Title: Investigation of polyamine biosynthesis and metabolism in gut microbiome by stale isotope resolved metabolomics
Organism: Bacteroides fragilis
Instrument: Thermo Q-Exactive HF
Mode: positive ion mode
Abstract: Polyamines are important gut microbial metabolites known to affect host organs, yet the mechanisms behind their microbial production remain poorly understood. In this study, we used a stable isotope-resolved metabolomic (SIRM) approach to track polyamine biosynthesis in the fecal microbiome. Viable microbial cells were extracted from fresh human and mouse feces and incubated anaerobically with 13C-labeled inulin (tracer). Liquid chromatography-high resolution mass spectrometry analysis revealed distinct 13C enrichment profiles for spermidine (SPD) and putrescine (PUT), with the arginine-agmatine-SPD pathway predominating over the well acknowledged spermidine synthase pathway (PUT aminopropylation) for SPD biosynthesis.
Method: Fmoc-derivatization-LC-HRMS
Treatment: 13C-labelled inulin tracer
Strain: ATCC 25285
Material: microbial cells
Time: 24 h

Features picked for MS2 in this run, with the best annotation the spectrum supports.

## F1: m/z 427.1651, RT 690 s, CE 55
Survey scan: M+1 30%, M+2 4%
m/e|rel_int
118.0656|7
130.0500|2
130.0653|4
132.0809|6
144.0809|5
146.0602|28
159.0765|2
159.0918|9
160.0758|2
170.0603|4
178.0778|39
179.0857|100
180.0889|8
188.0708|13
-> O=C(NC(Cc1c[nH]c2ccccc12)C(=O)O)OCC1c2ccccc2-c2ccccc21; C26H22N2O4, [M+H]+. No standard was run. Likely class: Fluorenes. Confidence 0.90.
Peaks:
m/z 118.0656 C8H8N+ from *c1c[nH]c2ccccc12
m/z 132.0809 C9H10N+ from *Cc1c[nH]c2ccccc12
m/z 144.0809 C10H10N+
m/z 146.0602 C9H8NO+
m/z 159.0918 C10H11N2+ tryptophan immonium
m/z 178.0778 C14H10+•
m/z 179.0857 C14H11+ from *CC1c2ccccc2-c2ccccc21
m/z 188.0708 C11H10NO2+ from *C(Cc1c[nH]c2ccccc12)C(=O)O
Ranked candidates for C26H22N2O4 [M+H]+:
O=C(NC(Cc1c[nH]c2ccccc12)C(=O)O)OCC1c2ccccc2-c2ccccc21 90%
none of these 10%

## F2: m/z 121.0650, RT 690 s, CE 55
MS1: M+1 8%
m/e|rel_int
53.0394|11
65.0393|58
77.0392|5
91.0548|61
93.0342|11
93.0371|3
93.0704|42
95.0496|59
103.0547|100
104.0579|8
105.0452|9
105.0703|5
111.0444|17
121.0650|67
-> The ion is C8H9O+. Likely class: Benzene and substituted derivatives. Confidence 1.00.
Peaks:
m/z 53.0394 C4H5+
m/z 65.0393 C5H5+
m/z 77.0392 C6H5+
m/z 91.0548 C7H7+
m/z 93.0342 C6H5O+
m/z 93.0704 C7H9+
m/z 95.0496 C6H7O+
m/z 103.0547 C8H7+
m/z 121.0650 precursor

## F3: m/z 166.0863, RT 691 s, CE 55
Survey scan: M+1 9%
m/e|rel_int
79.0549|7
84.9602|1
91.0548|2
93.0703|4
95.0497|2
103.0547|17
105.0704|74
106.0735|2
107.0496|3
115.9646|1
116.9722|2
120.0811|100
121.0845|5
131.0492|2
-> Ion C9H12NO2+, likely [M+H]+ of C9H11NO2; structure open. Confidence 0.96.
Peaks:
m/z 79.0549 C6H7+
m/z 103.0547 C8H7+
m/z 105.0704 C8H9+
m/z 120.0811 C8H10N+
Ranked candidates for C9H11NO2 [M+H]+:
N-hydroxy-N-(2-phenylethyl)formamide, O=CN(O)CCc1ccccc1 19%
none of these 81%

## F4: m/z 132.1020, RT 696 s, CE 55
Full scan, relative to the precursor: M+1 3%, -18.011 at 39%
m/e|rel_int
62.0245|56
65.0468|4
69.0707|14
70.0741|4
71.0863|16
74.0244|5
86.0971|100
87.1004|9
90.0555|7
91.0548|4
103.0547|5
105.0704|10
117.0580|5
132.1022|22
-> Ion C6H14NO2+, likely [M+H]+ of C6H13NO2; structure open. Likely class: Carboxylic acids and derivatives. Confidence 0.90.
Peaks:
m/z 62.0245 CH4NO2+
m/z 69.0707 C5H9+
m/z 71.0863 C5H11+
m/z 74.0244 C2H4NO2+
m/z 86.0971 C5H12N+
m/z 90.0555 C3H8NO2+
m/z 132.1022 precursor

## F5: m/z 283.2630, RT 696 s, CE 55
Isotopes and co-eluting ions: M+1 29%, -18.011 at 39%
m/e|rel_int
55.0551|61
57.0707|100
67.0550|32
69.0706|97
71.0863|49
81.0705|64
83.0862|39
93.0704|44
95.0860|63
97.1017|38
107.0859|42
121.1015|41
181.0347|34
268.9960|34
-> The ion is C18H35O2+. Possibly formed in the source. Confidence 1.00.
Peaks:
m/z 55.0551 C4H7+
m/z 57.0707 C4H9+
m/z 67.0550 C5H7+
m/z 69.0706 C5H9+
m/z 71.0863 C5H11+
m/z 81.0705 C6H9+
m/z 83.0862 C6H11+
m/z 93.0704 C7H9+
m/z 95.0860 C7H11+
m/z 97.1017 C7H13+
m/z 107.0859 C8H11+
m/z 121.1015 C9H13+

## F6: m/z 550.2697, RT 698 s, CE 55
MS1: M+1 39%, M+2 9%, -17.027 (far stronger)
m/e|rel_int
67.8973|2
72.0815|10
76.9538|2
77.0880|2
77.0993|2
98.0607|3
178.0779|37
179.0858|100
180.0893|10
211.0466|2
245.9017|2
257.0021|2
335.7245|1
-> The ion is C34H36N3O4+. Another ion of the same compound would help confirm this. Confidence 0.91.
Peaks:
m/z 72.0815 C4H10N+
m/z 178.0779 C14H10+•
m/z 179.0858 C14H11+

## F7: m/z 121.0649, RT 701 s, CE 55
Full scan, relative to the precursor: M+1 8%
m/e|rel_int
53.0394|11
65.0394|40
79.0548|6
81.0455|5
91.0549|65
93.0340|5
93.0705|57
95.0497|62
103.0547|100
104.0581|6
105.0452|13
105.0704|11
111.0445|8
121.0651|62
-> The ion is C8H9O+. Likely class: Benzene and substituted derivatives. Possibly formed in the source. Confidence 1.00.
Peaks:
m/z 53.0394 C4H5+
m/z 65.0394 C5H5+
m/z 79.0548 C6H7+
m/z 91.0549 C7H7+
m/z 93.0340 C6H5O+
m/z 93.0705 C7H9+
m/z 95.0497 C6H7O+
m/z 103.0547 C8H7+
m/z 121.0651 precursor

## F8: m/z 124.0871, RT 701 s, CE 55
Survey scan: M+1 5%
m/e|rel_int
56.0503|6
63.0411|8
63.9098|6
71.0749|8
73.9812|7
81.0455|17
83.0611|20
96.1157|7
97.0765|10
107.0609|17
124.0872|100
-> The ion is C6H10N3+. Confidence 1.00.
Peaks:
m/z 56.0503 C3H6N+
m/z 81.0455 C4H5N2+
m/z 83.0611 C4H7N2+
m/z 97.0765 C5H9N2+
m/z 107.0609 C6H7N2+
m/z 124.0872 precursor

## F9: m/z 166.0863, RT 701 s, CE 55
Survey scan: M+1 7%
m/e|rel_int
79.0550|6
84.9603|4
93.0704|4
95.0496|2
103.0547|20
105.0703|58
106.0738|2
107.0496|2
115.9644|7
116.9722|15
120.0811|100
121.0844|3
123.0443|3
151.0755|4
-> Ion C9H12NO2+, likely [M+H]+ of C9H11NO2; structure open. Confidence 0.76.
Peaks:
m/z 79.0550 C6H7+
m/z 103.0547 C8H7+
m/z 105.0703 C8H9+
m/z 120.0811 C8H10N+

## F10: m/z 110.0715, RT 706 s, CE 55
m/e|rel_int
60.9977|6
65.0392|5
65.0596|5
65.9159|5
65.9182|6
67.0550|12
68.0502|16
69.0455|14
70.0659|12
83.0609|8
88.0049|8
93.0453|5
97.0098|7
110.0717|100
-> The ion is C5H8N3+. Confidence 1.00.
Peaks:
m/z 68.0502 C4H6N+
m/z 69.0455 C3H5N2+
m/z 70.0659 C4H8N+
m/z 83.0609 C4H7N2+
m/z 93.0453 C5H5N2+
m/z 110.0717 precursor

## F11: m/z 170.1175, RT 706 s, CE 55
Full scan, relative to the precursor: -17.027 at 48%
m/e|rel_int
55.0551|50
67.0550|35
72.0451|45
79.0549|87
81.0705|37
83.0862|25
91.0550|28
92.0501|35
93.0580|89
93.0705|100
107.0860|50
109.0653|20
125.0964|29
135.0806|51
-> The ion is C9H16NO2+. Confidence 1.00.
Peaks:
m/z 55.0551 C4H7+
m/z 67.0550 C5H7+
m/z 72.0451 C3H6NO+
m/z 79.0549 C6H7+
m/z 81.0705 C6H9+
m/z 83.0862 C6H11+
m/z 91.0550 C7H7+
m/z 92.0501 C6H6N+
m/z 93.0580 C6H7N+•
m/z 93.0705 C7H9+
m/z 107.0860 C8H11+
m/z 109.0653 C7H9O+
m/z 125.0964 C8H13O+
m/z 135.0806 C9H11O+

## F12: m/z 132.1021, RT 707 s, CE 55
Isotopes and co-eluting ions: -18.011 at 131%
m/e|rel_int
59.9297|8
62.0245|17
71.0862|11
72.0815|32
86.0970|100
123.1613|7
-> Ion C6H14NO2+, likely [M+H]+ of C6H13NO2; structure open. Likely class: Carboxylic acids and derivatives. Confidence 0.97.
Peaks:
m/z 62.0245 CH4NO2+
m/z 71.0862 C5H11+
m/z 72.0815 C4H10N+
m/z 86.0970 C5H12N+

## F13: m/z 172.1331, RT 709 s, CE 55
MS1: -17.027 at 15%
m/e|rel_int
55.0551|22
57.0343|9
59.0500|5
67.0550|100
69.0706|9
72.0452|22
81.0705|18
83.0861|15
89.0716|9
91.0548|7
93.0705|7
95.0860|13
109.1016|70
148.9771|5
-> The ion is C9H18NO2+. Confidence 1.00.
Peaks:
m/z 55.0551 C4H7+
m/z 57.0343 C3H5O+
m/z 59.0500 C3H7O+
m/z 67.0550 C5H7+
m/z 69.0706 C5H9+
m/z 81.0705 C6H9+
m/z 83.0861 C6H11+
m/z 91.0548 C7H7+
m/z 93.0705 C7H9+
m/z 95.0860 C7H11+
m/z 109.1016 C8H13+

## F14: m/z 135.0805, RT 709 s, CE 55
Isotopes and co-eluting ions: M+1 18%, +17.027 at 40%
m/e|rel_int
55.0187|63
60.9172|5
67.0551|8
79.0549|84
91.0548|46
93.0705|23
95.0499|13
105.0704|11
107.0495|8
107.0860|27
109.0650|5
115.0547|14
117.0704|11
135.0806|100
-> The ion is C9H11O+. Confidence 0.99.
Peaks:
m/z 55.0187 C3H3O+
m/z 67.0551 C5H7+
m/z 79.0549 C6H7+
m/z 91.0548 C7H7+
m/z 93.0705 C7H9+
m/z 95.0499 C6H7O+
m/z 105.0704 C8H9+
m/z 107.0495 C7H7O+
m/z 107.0860 C8H11+
m/z 109.0650 C7H9O+
m/z 117.0704 C9H9+
m/z 135.0806 precursor

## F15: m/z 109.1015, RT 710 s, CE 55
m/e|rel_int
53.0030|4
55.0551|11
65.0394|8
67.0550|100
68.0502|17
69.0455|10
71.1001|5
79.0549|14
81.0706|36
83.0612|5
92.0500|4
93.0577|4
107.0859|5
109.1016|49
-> The ion is C8H13+. Confidence 1.00.
Peaks:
m/z 55.0551 C4H7+
m/z 65.0394 C5H5+
m/z 67.0550 C5H7+
m/z 79.0549 C6H7+
m/z 81.0706 C6H9+
m/z 109.1016 precursor

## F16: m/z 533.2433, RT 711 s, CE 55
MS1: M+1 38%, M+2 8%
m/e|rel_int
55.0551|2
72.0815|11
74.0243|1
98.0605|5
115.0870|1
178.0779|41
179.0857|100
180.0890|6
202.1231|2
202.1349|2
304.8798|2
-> The ion is C34H33N2O4+. Confidence 0.93.
Peaks:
m/z 72.0815 C4H10N+
m/z 98.0605 C5H8NO+
m/z 178.0779 C14H10+•
m/z 179.0857 C14H11+

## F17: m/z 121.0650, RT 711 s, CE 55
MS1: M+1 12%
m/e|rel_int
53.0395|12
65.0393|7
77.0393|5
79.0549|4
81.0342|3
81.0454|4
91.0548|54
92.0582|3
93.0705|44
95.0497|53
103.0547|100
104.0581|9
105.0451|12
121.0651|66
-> The ion is C8H9O+. Possibly formed in the source. Confidence 1.00.
Peaks:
m/z 53.0395 C4H5+
m/z 65.0393 C5H5+
m/z 77.0393 C6H5+
m/z 91.0548 C7H7+
m/z 93.0705 C7H9+
m/z 95.0497 C6H7O+
m/z 103.0547 C8H7+
m/z 121.0651 precursor

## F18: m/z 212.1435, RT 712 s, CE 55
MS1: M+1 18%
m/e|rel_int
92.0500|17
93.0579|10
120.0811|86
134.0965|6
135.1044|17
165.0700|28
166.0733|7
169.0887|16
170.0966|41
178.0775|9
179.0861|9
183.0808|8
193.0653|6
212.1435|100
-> Ion C15H18N+, likely [M+H]+ of C15H17N; structure open. Likely class: Benzene and substituted derivatives. Confidence 0.99.
Peaks:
m/z 92.0500 C6H6N+
m/z 93.0579 C6H7N+•
m/z 120.0811 C8H10N+
m/z 134.0965 C9H12N+
m/z 135.1044 C9H13N+•
m/z 169.0887 C12H11N+•
m/z 170.0966 C12H12N+
m/z 212.1435 precursor
Ranked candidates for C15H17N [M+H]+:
N-phenyl-4-propan-2-ylaniline, CC(C)c1ccc(Nc2ccccc2)cc1 44%
none of these 56%

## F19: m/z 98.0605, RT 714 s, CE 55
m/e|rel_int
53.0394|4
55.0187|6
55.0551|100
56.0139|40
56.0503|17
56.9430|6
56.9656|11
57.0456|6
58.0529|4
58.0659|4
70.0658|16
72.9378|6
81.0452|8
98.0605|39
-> The ion is C5H8NO+. Confidence 1.00.
Peaks:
m/z 55.0187 C3H3O+
m/z 55.0551 C4H7+
m/z 56.0139 C2H2NO+
m/z 56.0503 C3H6N+
m/z 70.0658 C4H8N+
m/z 98.0605 precursor

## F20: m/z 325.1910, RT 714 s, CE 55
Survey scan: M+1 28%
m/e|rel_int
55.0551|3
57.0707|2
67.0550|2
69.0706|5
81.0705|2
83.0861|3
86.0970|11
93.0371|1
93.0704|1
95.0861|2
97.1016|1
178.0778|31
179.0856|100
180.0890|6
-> The ion is C20H25N2O2+. Likely class: Fluorenes. Confidence 1.00.
Peaks:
m/z 69.0706 C5H9+
m/z 86.0970 C5H12N+
m/z 178.0778 C14H10+•
m/z 179.0856 C14H11+

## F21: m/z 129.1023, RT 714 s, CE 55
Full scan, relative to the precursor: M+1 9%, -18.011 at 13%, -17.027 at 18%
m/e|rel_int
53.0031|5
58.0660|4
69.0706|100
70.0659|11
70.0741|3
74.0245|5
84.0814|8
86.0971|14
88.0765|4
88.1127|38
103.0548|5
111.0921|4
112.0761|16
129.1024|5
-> The ion is C6H13N2O+. Confidence 1.00.
Peaks:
m/z 53.0031 C3HO+
m/z 58.0660 C3H8N+
m/z 69.0706 C5H9+
m/z 70.0659 C4H8N+
m/z 84.0814 C5H10N+
m/z 86.0971 C5H12N+
m/z 88.0765 C4H10NO+
m/z 112.0761 C6H10NO+
m/z 129.1024 precursor
Ranked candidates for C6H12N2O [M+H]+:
5-isocyanatopentan-1-amine, NCCCCCN=C=O 34%
piperidine-1-carboxamide, NC(=O)N1CCCCC1 5%
1,3-diazocan-2-one, O=C1NCCCCCN1 4%
none of these 57%

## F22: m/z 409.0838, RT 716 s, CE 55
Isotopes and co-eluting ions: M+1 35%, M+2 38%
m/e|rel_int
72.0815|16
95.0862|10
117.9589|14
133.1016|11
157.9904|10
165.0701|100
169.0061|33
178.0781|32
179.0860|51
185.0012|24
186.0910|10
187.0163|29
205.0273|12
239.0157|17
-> The ion is C24H18KO4+. Another ion of the same compound would help confirm this. Confidence 0.95.
Peaks:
m/z 165.0701 C13H9+
m/z 169.0061 C9H6KO+
m/z 178.0781 C14H10+•
m/z 179.0860 C14H11+
m/z 185.0012 C9H6KO2+
m/z 187.0163 C9H8KO2+
m/z 205.0273 C9H10KO3+

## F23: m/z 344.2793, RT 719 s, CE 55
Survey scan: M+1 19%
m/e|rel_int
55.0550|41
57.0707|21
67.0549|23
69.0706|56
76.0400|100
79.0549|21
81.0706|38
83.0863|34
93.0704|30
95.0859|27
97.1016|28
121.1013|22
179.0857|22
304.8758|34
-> The ion is C19H38NO4+. Confidence 1.00.
Peaks:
m/z 55.0550 C4H7+
m/z 57.0707 C4H9+
m/z 67.0549 C5H7+
m/z 69.0706 C5H9+
m/z 76.0400 C2H6NO2+
m/z 79.0549 C6H7+
m/z 81.0706 C6H9+
m/z 83.0863 C6H11+
m/z 93.0704 C7H9+
m/z 95.0859 C7H11+
m/z 97.1016 C7H13+
m/z 121.1013 C9H13+

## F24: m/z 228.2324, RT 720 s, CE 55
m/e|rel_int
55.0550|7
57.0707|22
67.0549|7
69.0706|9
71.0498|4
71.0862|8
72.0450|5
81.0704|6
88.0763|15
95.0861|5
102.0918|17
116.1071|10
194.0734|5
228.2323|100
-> Ion C14H30NO+, likely [M+H]+ of C14H29NO; structure open. Confidence 0.93.
Peaks:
m/z 55.0550 C4H7+
m/z 57.0707 C4H9+
m/z 67.0549 C5H7+
m/z 69.0706 C5H9+
m/z 71.0498 C4H7O+
m/z 71.0862 C5H11+
m/z 72.0450 C3H6NO+
m/z 81.0704 C6H9+
m/z 88.0763 C4H10NO+
m/z 95.0861 C7H11+
m/z 102.0918 C5H12NO+
m/z 116.1071 C6H14NO+
m/z 228.2323 precursor
Ranked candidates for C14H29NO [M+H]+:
NN-Dimethyllauramide, CCCCCCCCCCCC(=O)N(C)C 43%
Tetradecanamide, CCCCCCCCCCCCCC(N)=O 13%
none of these 44%

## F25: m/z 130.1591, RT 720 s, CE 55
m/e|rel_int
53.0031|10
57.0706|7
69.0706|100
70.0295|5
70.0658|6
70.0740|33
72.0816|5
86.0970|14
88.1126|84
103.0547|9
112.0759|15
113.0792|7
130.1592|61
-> The ion is C8H20N+. Likely class: Organonitrogen compounds. Confidence 1.00.
Peaks:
m/z 57.0706 C4H9+
m/z 69.0706 C5H9+
m/z 72.0816 C4H10N+
m/z 86.0970 C5H12N+
m/z 88.1126 C5H14N+
m/z 130.1592 precursor

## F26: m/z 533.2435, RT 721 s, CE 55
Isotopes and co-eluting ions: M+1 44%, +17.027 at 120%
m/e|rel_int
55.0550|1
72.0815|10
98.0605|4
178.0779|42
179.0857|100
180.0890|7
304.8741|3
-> Ion C34H33N2O4+, likely [M+H]+ of C34H32N2O4; structure open. Confidence 0.93.
Peaks:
m/z 72.0815 C4H10N+
m/z 178.0779 C14H10+•
m/z 179.0857 C14H11+
Ranked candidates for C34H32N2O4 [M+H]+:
O=C(NCCCCNC(=O)OCC1c2ccccc2-c2ccccc21)OCC1c2ccccc2-c2ccccc21 (in silico) 23%
none of these 77%

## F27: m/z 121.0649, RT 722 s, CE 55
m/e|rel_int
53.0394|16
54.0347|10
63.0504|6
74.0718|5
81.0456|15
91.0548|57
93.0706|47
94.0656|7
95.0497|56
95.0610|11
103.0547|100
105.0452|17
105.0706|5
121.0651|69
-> The ion is C8H9O+. Possibly formed in the source. Confidence 1.00.
Peaks:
m/z 53.0394 C4H5+
m/z 91.0548 C7H7+
m/z 93.0706 C7H9+
m/z 95.0497 C6H7O+
m/z 103.0547 C8H7+
m/z 121.0651 precursor

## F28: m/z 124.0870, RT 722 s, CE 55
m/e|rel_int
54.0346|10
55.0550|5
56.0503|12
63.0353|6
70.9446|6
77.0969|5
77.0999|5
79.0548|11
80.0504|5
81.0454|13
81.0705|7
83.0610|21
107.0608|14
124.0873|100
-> The ion is C6H10N3+. Likely class: Organonitrogen compounds. Confidence 1.00.
Peaks:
m/z 54.0346 C3H4N+
m/z 55.0550 C4H7+
m/z 56.0503 C3H6N+
m/z 80.0504 C5H6N+
m/z 81.0454 C4H5N2+
m/z 83.0610 C4H7N2+
m/z 107.0608 C6H7N2+
m/z 124.0873 precursor

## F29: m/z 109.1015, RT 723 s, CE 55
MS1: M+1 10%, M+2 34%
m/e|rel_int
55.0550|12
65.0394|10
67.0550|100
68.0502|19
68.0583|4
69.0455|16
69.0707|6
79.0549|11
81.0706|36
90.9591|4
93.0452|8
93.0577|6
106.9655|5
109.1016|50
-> The ion is C8H13+. Confidence 0.98.
Peaks:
m/z 55.0550 C4H7+
m/z 65.0394 C5H5+
m/z 67.0550 C5H7+
m/z 69.0707 C5H9+
m/z 79.0549 C6H7+
m/z 81.0706 C6H9+
m/z 109.1016 precursor

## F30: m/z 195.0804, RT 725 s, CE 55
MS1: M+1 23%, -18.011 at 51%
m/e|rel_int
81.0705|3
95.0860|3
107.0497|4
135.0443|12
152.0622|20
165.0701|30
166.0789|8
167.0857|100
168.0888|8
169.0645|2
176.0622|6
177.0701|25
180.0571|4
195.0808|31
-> The ion is C14H11O+. Confidence 1.00.
Peaks:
m/z 152.0622 C12H8+•
m/z 165.0701 C13H9+
m/z 167.0857 C13H11+
m/z 177.0701 C14H9+
m/z 195.0808 precursor

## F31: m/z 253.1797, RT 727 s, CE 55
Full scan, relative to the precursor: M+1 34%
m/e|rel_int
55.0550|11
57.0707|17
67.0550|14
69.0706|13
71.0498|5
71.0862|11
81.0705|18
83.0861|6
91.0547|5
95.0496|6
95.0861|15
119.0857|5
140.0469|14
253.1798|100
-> The ion is C15H25O3+. Confidence 1.00.
Peaks:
m/z 55.0550 C4H7+
m/z 57.0707 C4H9+
m/z 67.0550 C5H7+
m/z 69.0706 C5H9+
m/z 71.0498 C4H7O+
m/z 71.0862 C5H11+
m/z 81.0705 C6H9+
m/z 83.0861 C6H11+
m/z 91.0547 C7H7+
m/z 95.0496 C6H7O+
m/z 95.0861 C7H11+
m/z 119.0857 C9H11+
m/z 140.0469 C7H8O3+•
m/z 253.1798 precursor

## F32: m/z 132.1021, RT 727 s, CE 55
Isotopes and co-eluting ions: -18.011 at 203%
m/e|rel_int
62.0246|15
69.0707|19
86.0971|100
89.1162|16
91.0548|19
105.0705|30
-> Ion C6H14NO2+, likely [M+H]+ of C6H13NO2; structure open. Likely class: Carboxylic acids and derivatives. Confidence 0.97.
Peaks:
m/z 62.0246 CH4NO2+
m/z 69.0707 C5H9+
m/z 86.0971 C5H12N+
Ranked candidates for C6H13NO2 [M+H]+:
Leucine, CC(C)CC(N)C(=O)O 15%
Isoleucine, CCC(C)C(N)C(=O)O 4%
Norleucine, CCCCC(N)C(=O)O 4%
none of these 77%

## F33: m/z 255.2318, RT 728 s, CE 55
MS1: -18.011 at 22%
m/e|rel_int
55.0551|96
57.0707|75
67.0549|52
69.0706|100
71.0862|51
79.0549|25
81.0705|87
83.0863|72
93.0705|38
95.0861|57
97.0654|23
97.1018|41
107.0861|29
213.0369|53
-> The ion is C16H31O2+. Likely class: Fatty Acyls. Confidence 1.00.
Peaks:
m/z 55.0551 C4H7+
m/z 57.0707 C4H9+
m/z 67.0549 C5H7+
m/z 69.0706 C5H9+
m/z 71.0862 C5H11+
m/z 79.0549 C6H7+
m/z 81.0705 C6H9+
m/z 83.0863 C6H11+
m/z 93.0705 C7H9+
m/z 95.0861 C7H11+
m/z 97.0654 C6H9O+
m/z 97.1018 C7H13+
m/z 107.0861 C8H11+
